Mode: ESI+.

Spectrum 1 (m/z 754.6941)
754.6957;999 = C46H92NO6+ precursor,
509.4586;567 = C32H61O4+,
481.4266;434 = C30H57O4+,
495.4421;331 = C31H59O4+,
537.4897;260 = C34H65O4+,
523.4722;221 = C33H63O4+,
551.5043;73 = C35H67O4+,
467.4117;38 = C29H55O4+
What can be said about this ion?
Level 3: TG 43:0 | C46H88O6 | [M+NH4]+. It comes off at 9.9 min.

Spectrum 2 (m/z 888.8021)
577.5213;999 = C37H69O4+,
603.5367;866 = C39H71O4+,
871.7426;281,
575.5031;198 = C37H67O4+,
589.4821;163 = C37H65O5+,
339.2905;138 = C21H39O3+,
88.1127;106,
853.7291;96,
571.4741;60,
615.5018;39
Best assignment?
Composition C56H106NO6+; not identified further. Estimated probability 0.91. It comes off at 9.9 min.

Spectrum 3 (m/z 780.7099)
780.7101;999 = C48H94NO6+ precursor,
535.4733;643 = C34H63O4+,
481.4266;598 = C30H57O4+,
509.4578;497 = C32H61O4+,
521.4588;423 = C33H61O4+,
507.4433;417 = C32H59O4+,
549.4894;367 = C35H65O4+,
563.5061;337 = C36H67O4+,
495.4430;214 = C31H59O4+,
577.5212;152 = C37H69O4+
Which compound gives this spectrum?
[M+NH4]+ of TG 45:1, C48H90O6 (rule-based lipid annotation). Sum composition; the individual chains are not resolved. It comes off at 10.0 min.

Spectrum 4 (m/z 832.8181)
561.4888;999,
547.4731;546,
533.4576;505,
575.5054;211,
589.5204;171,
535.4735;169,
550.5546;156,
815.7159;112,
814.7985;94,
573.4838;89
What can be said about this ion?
Not annotated. It comes off at 10.0 min.

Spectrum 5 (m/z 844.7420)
844.7395;999 = C53H98NO6+ precursor,
573.4883;887 = C37H65O4+,
547.4726;815 = C35H63O4+,
545.4574;552 = C35H61O4+,
575.5039;490 = C37H67O4+,
601.5203;323 = C39H69O4+,
827.7152;320 = C53H95O6+ (loss of NH3),
549.4899;125 = C35H65O4+,
599.5045;117 = C39H67O4+,
603.5350;91 = C39H71O4+
What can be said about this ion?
[M+NH4]+ of TG 50:4, C53H94O6 (rule-based lipid annotation). Only the total of carbons and double bonds is known. It comes off at 10.0 min.

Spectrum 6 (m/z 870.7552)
870.7535;999 = C55H100NO6+ precursor,
573.4894;204 = C37H65O4+,
599.5051;177 = C39H67O4+,
853.7292;164 = C55H97O6+ (loss of NH3),
571.4725;107 = C37H63O4+,
547.4720;92 = C35H63O4+,
575.5052;90 = C37H67O4+,
603.5334;44 = C39H71O4+,
601.5181;40 = C39H69O4+,
524.4753;34
Annotation?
Lipid: TG 52:5 (C55H96O6, [M+NH4]+). It comes off at 10.0 min.

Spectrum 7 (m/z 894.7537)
894.7561;999 = C57H100NO6+ precursor,
549.4886;430 = C35H65O4+,
595.4738;105 = C39H63O4+,
877.7329;102 = C57H97O6+ (loss of NH3),
649.5206;86 = C43H69O4+,
623.5049;61 = C41H67O4+,
621.4887;43 = C41H65O4+,
575.5039;41 = C37H67O4+,
311.2387;37 = C22H31O+,
547.4713;28 = C35H63O4+
Which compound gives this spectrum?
[M+NH4]+ of TG 54:7, C57H96O6 (rule-based lipid annotation). It comes off at 10.0 min.

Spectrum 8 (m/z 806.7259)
806.7266;999 = C50H96NO6+ precursor,
535.4742;492 = C34H63O4+,
507.4427;421 = C32H59O4+,
549.4902;245 = C35H65O4+,
561.4901;237 = C36H65O4+,
563.5054;221 = C36H67O4+,
521.4587;190 = C33H61O4+,
547.4745;184 = C35H63O4+,
533.4588;178 = C34H61O4+,
509.4586;147 = C32H61O4+
Annotation?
[M+NH4]+ of TG 47:2, C50H92O6 (rule-based lipid annotation). It comes off at 10.0 min.

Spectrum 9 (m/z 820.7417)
521.4556;999 = C33H61O4+,
549.4869;899 = C35H65O4+,
575.5021;761 = C37H67O4+,
603.5336;555 = C39H71O4+,
547.4710;509 = C35H63O4+,
820.7386;484 = C51H98NO6+ precursor,
577.5172;405 = C37H69O4+,
803.7142;284 = C51H95O6+ (loss of NH3),
523.2981;191,
523.4778;159
Which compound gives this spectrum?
triacylglycerol; TG 48:2; C51H94O6; [M+NH4]+. It comes off at 10.1 min.

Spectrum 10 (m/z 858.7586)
858.7584;999 = C54H100NO6+ precursor,
559.4736;164 = C36H63O4+,
840.8218;160,
587.5046;154 = C38H67O4+,
561.4874;148 = C36H65O4+,
575.5046;98 = C37H67O4+,
841.7231;85,
573.4869;75 = C37H65O4+,
535.4712;48 = C34H63O4+,
589.5183;43 = C38H69O4+
What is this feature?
Level 3: TG 51:4 | C54H96O6 | [M+NH4]+. It comes off at 10.1 min.

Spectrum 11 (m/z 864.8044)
864.7997;999 = C54H106NO6+ precursor,
88.1128;288,
551.5041;150 = C35H67O4+,
577.5181;120 = C37H69O4+,
579.5353;72 = C37H71O4+,
847.7480;20,
197.0807;14 = C10H13O4+,
549.4919;12,
550.4949;11,
522.4625;11
What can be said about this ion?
Composition C54H106NO6+; not identified further. Likely class: Glycerolipids. Estimated probability 0.98. It comes off at 10.1 min.

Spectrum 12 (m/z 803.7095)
803.7154;999 = C51H95O6+ precursor,
549.4869;346 = C35H65O4+,
521.4551;258 = C33H61O4+,
575.5081;107,
547.4699;68 = C35H63O4+,
577.5182;53 = C37H69O4+,
785.7038;42 = C51H93O5+ (loss of H2O),
523.4720;28 = C33H63O4+,
603.5513;24,
603.5290;21
Best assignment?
Ion formula probably C51H95O6+. It comes off at 10.1 min.

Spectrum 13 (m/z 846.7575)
575.5027;999 = C37H67O4+,
547.4717;899 = C35H63O4+,
846.7560;620 = C53H100NO6+ precursor,
603.5342;567 = C39H71O4+,
829.7302;451 = C53H97O6+ (loss of NH3),
549.4885;439 = C35H65O4+,
601.5194;372 = C39H69O4+,
573.4883;304 = C37H65O4+,
339.2900;121 = C21H39O3+,
521.4587;110 = C33H61O4+
Which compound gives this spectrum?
triacylglycerol; TG 50:3; C53H96O6; [M+NH4]+. It comes off at 10.1 min.

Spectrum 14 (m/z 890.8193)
890.8115;999 = C56H108NO6+ precursor,
577.5204;478 = C37H69O4+,
88.1136;330,
603.5359;94 = C39H71O4+,
873.7519;93,
605.5518;79 = C39H73O4+,
579.5331;40 = C37H71O4+,
591.4982;37 = C37H67O5+,
617.5141;23
What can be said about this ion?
Composition C56H108NO6+; not identified further. Likely class: Glycerolipids. Estimated probability 1.00. It comes off at 10.2 min.

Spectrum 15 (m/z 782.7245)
782.7263;999 = C48H96NO6+ precursor,
509.4550;472 = C32H61O4+,
537.4844;414,
523.4721;303 = C33H63O4+,
551.5040;120 = C35H67O4+,
495.4402;68 = C31H59O4+,
565.5165;58 = C36H69O4+,
481.4284;21,
184.0726;19
What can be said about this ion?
Level 3: TG 45:0 | C48H92O6 | [M+NH4]+. It comes off at 10.2 min.

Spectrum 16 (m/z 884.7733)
884.7709;999 = C56H102NO6+ precursor,
575.5045;140 = C37H67O4+,
563.5024;114 = C36H67O4+,
866.8339;113,
585.4882;93 = C38H65O4+,
867.7421;89 = C56H99O6+ (loss of NH3),
561.4871;70 = C36H65O4+,
611.5024;46 = C40H67O4+,
613.5164;45 = C40H69O4+,
549.4874;33 = C35H65O4+
Which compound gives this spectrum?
Lipid: TG 53:5 (C56H98O6, [M+NH4]+). It comes off at 10.2 min.

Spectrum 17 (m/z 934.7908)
603.5352;999 = C39H71O4+,
852.7132;268,
916.8486;246,
589.5162;172 = C38H69O4+,
885.7941;135,
635.5038;61 = C42H67O4+,
577.5145;60,
917.7747;52,
631.5649;51 = C41H75O4+,
612.6050;37
What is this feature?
Level 3: TG 57:8 | C60H100O6 | [M+NH4]+. It comes off at 10.2 min.

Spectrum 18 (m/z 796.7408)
523.4713;999 = C33H63O4+,
551.5022;874 = C35H67O4+,
796.7389;406 = C49H98NO6+ precursor,
495.4413;174 = C31H59O4+,
579.5356;94 = C37H71O4+,
239.2370;59 = C16H31O+,
211.2056;35
Best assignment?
Level 3: TG 46:0 | C49H94O6 | [M+NH4]+. It comes off at 10.3 min.

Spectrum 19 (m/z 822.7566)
523.4706;999 = C33H63O4+,
549.4865;987 = C35H65O4+,
577.5176;975 = C37H69O4+,
822.7537;503 = C51H100NO6+ precursor,
551.5031;415 = C35H67O4+,
550.4911;146,
805.7297;134 = C51H97O6+ (loss of NH3),
820.1287;64,
239.2367;62 = C16H31O+,
265.2528;57 = C18H33O+
Identity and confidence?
[M+NH4]+ of TG 48:1, C51H96O6 (rule-based lipid annotation). It comes off at 10.3 min.

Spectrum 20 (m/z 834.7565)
535.4732;999 = C34H63O4+,
834.7556;970 = C52H100NO6+ precursor,
563.5045;702 = C36H67O4+,
549.4894;503 = C35H65O4+,
561.4894;421 = C36H65O4+,
575.5051;418 = C37H67O4+,
577.5211;294 = C37H69O4+,
589.5211;278 = C38H69O4+,
603.5360;184 = C39H71O4+,
537.4893;158 = C34H65O4+
Annotation?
Lipid: TG 49:2 (C52H96O6, [M+NH4]+). Sum composition; the individual chains are not resolved. It comes off at 10.3 min.

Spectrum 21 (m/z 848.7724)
549.4858;999 = C35H65O4+,
603.5323;868 = C39H71O4+,
577.5164;768 = C37H69O4+,
575.5013;685 = C37H67O4+,
848.7692;617 = C53H102NO6+ precursor,
831.7441;362 = C53H99O6+ (loss of NH3),
551.3754;248,
550.4796;135,
550.8411;101,
265.2519;97 = C18H33O+
Best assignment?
triacylglycerol; TG 50:2; C53H98O6; [M+NH4]+. It comes off at 10.3 min.

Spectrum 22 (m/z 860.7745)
860.7706;999 = C54H102NO6+ precursor,
561.4886;396 = C36H65O4+,
563.5041;171 = C36H67O4+,
589.5198;170 = C38H69O4+,
575.5045;164 = C37H67O4+,
603.5338;152 = C39H71O4+,
587.5046;81 = C38H67O4+,
577.5196;74 = C37H69O4+,
601.5186;68 = C39H69O4+,
549.4885;63 = C35H65O4+
Annotation?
Lipid: TG 51:3 (C54H98O6, [M+NH4]+). Sum composition; the individual chains are not resolved. It comes off at 10.3 min.

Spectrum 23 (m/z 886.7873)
886.7883;999 = C56H104NO6+ precursor,
587.5032;312 = C38H67O4+,
868.8474;234,
589.5186;183 = C38H69O4+,
601.5174;124 = C39H69O4+,
603.5327;103 = C39H71O4+,
869.7559;89 = C56H101O6+ (loss of NH3),
575.5026;74 = C37H67O4+,
615.5338;61 = C40H71O4+,
612.6066;47 = C42H78NO+
Identity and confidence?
[M+NH4]+ of TG 53:4, C56H100O6 (rule-based lipid annotation). It comes off at 10.3 min.

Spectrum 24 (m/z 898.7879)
898.7869;999 = C57H104NO6+ precursor,
575.5035;469 = C37H67O4+,
599.5037;349 = C39H67O4+,
577.5189;302 = C37H69O4+,
603.5344;225 = C39H71O4+,
881.7623;190 = C57H101O6+ (loss of NH3),
627.5336;132 = C41H71O4+,
625.5197;101 = C41H69O4+,
601.5187;80 = C39H69O4+,
339.2893;71 = C21H39O3+
Identity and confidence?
[M+NH4]+ of TG 54:5, C57H100O6 (rule-based lipid annotation). Sum composition; the individual chains are not resolved. It comes off at 10.3 min.

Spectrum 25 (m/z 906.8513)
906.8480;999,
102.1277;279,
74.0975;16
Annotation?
Composition C57H112NO6+; not identified further. Estimated probability 0.95. It comes off at 10.3 min.

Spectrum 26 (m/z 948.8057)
948.8043;999 = C61H106NO6+ precursor,
603.5349;317 = C39H71O4+,
649.5170;158 = C43H69O4+,
931.7708;60 = C61H103O6+ (loss of NH3),
625.5230;25 = C41H69O4+,
627.5363;21 = C41H71O4+,
311.2367;19 = C22H31O+,
339.2866;18,
293.2279;12
What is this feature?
[M+NH4]+ of TG 58:8, C61H102O6 (rule-based lipid annotation). It comes off at 10.3 min.

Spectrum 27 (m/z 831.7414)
831.7471;999 = C53H99O6+ precursor,
549.4888;454 = C35H65O4+,
577.5198;191 = C37H69O4+,
575.5021;135 = C37H67O4+,
603.5348;126 = C39H71O4+,
813.7346;33 = C53H97O5+ (loss of H2O),
551.5042;17
Best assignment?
Likely formula C53H98O6 ([M+H]+, ion C53H99O6+). Likely class: Glycerolipids. Estimated probability 0.94. It comes off at 10.3 min.

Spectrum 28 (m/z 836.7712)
836.7723;999 = C52H102NO6+ precursor,
563.5055;908 = C36H67O4+,
537.4896;849 = C34H65O4+,
577.5211;651 = C37H69O4+,
551.5060;267 = C35H67O4+,
549.4908;246 = C35H65O4+,
565.5215;185 = C36H69O4+,
591.5375;161 = C38H71O4+,
535.4721;71 = C34H63O4+,
819.7414;38 = C52H99O6+ (loss of NH3)
Identity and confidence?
Lipid: TG 49:1 (C52H98O6, [M+NH4]+). It comes off at 10.5 min.

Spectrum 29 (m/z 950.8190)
950.8209;999 = C61H108NO6+ precursor,
605.5524;260 = C39H73O4+,
627.5361;107 = C41H71O4+,
651.5369;104 = C43H71O4+,
933.7935;84 = C61H105O6+ (loss of NH3),
603.5359;74 = C39H71O4+,
649.5190;61 = C43H69O4+,
339.2914;19,
311.2380;19 = C22H31O+,
677.5535;17 = C45H73O4+
Best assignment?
[M+NH4]+ of TG 58:7, C61H104O6 (rule-based lipid annotation). It comes off at 10.5 min.

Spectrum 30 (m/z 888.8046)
888.8046;999 = C56H106NO6+ precursor,
589.5204;716 = C38H69O4+,
603.5375;338 = C39H71O4+,
577.5176;80 = C37H69O4+,
871.7753;59 = C56H103O6+ (loss of NH3),
615.5381;54 = C40H71O4+,
591.5352;46 = C38H71O4+,
563.5027;45 = C36H67O4+,
575.5033;38 = C37H67O4+,
617.5502;36 = C40H73O4+
Best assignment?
Level 3: TG 53:3 | C56H102O6 | [M+NH4]+. Only the total of carbons and double bonds is known. It comes off at 10.5 min.

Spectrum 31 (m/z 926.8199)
926.8181;999 = C59H108NO6+ precursor,
603.5353;618 = C39H71O4+,
627.5364;366 = C41H71O4+,
909.7935;122 = C59H105O6+ (loss of NH3),
339.2903;75 = C21H39O3+,
289.2532;54 = C20H33O+,
271.2424;37 = C20H31+,
891.7808;27 = C59H103O5+ (loss of H2O + NH3),
605.5529;19
Identity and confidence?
Lipid: TG 56:5 (C59H104O6, [M+NH4]+). It comes off at 10.5 min.

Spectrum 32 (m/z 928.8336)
629.5494;999 = C41H73O4+,
928.8331;892 = C59H110NO6+ precursor,
603.5334;799 = C39H71O4+,
911.8071;559 = C59H107O6+ (loss of NH3),
631.5667;283 = C41H75O4+,
601.5198;244 = C39H69O4+,
339.2900;135 = C21H39O3+,
893.7983;111 = C59H105O5+ (loss of H2O + NH3),
291.2687;85 = C20H35O+,
577.5202;70 = C37H69O4+
What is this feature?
Level 3: TG 56:4 | C59H106O6 | [M+NH4]+. It comes off at 10.7 min.

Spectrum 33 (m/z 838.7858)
838.7888;999 = C52H104NO6+ precursor,
565.5203;679 = C36H69O4+,
551.5025;371 = C35H67O4+,
537.4896;171 = C34H65O4+,
579.5329;110 = C37H71O4+,
593.5511;49 = C38H73O4+,
523.4711;22
What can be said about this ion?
Lipid: TG 49:0 (C52H100O6, [M+NH4]+). It comes off at 10.7 min.

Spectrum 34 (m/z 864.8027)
864.8004;999 = C54H106NO6+ precursor,
565.5190;983 = C36H69O4+,
591.5349;868 = C38H71O4+,
577.5193;865 = C37H69O4+,
563.5048;348 = C36H67O4+,
605.5515;180 = C39H73O4+,
579.5347;158 = C37H71O4+,
551.5040;129 = C35H67O4+,
593.5488;62 = C38H73O4+,
549.4892;47 = C35H65O4+
Which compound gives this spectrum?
Level 3: TG 51:1 | C54H102O6 | [M+NH4]+. It comes off at 10.7 min.

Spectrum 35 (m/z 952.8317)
952.8328;999 = C61H110NO6+ precursor,
607.5667;148 = C39H75O4+,
629.5483;126 = C41H73O4+,
651.5334;103 = C43H71O4+,
935.8017;84 = C61H107O6+ (loss of NH3),
653.5505;59 = C43H73O4+,
605.5444;53,
603.5388;30 = C42H69NO+•,
631.5656;30 = C41H75O4+,
341.3056;22 = C21H41O3+
What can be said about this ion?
Composition C61H110NO6+; not identified further. Likely class: Glycerolipids. Estimated probability 0.99. It comes off at 10.7 min.

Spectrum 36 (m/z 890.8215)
890.8173;999 = C56H108NO6+ precursor,
591.5344;807 = C38H71O4+,
603.5355;310 = C39H71O4+,
577.5201;173 = C37H69O4+,
617.5497;143 = C40H73O4+,
589.5187;75 = C38H69O4+,
605.5488;73 = C39H73O4+,
563.5027;52 = C36H67O4+,
873.7865;38 = C56H105O6+ (loss of NH3),
631.5638;29
What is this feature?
[M+NH4]+ of TG 53:2, C56H104O6 (rule-based lipid annotation). Only the total of carbons and double bonds is known. It comes off at 10.7 min.

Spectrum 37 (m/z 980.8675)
980.8641;999 = C63H114NO6+ precursor,
681.5805;257 = C45H77O4+,
963.8385;177 = C63H111O6+ (loss of NH3),
603.5358;174 = C39H71O4+,
707.5975;53 = C47H79O4+,
577.5171;50 = C37H69O4+,
605.5484;31 = C39H73O4+,
339.2890;23 = C21H39O3+,
679.5673;19 = C45H75O4+,
653.5510;18 = C43H73O4+
Identity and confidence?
Level 3: TG 60:6 | C63H110O6 | [M+NH4]+. It comes off at 10.8 min.

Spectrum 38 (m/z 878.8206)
577.5190;999 = C37H69O4+,
579.5341;981 = C37H71O4+,
605.5505;923 = C39H73O4+,
878.8196;715 = C55H108NO6+ precursor,
551.5048;363 = C35H67O4+,
861.7956;100 = C55H105O6+ (loss of NH3),
607.5623;72,
633.5836;53 = C41H77O4+,
876.0206;53,
578.5284;46
Which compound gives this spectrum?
triacylglycerol; TG 52:1; C55H104O6; [M+NH4]+. It comes off at 10.8 min.

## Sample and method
Sample origin: Homo sapiens
Sample: strain: HuH-7_Lok; dose: 200 µM oleate for 24 h; genotype: PNPLA3 wild type overexpression; material: HuH-7_Lok liver cell line cells; treatment: BSA-oleate; medium: delipidated serum DMEM
Dataset: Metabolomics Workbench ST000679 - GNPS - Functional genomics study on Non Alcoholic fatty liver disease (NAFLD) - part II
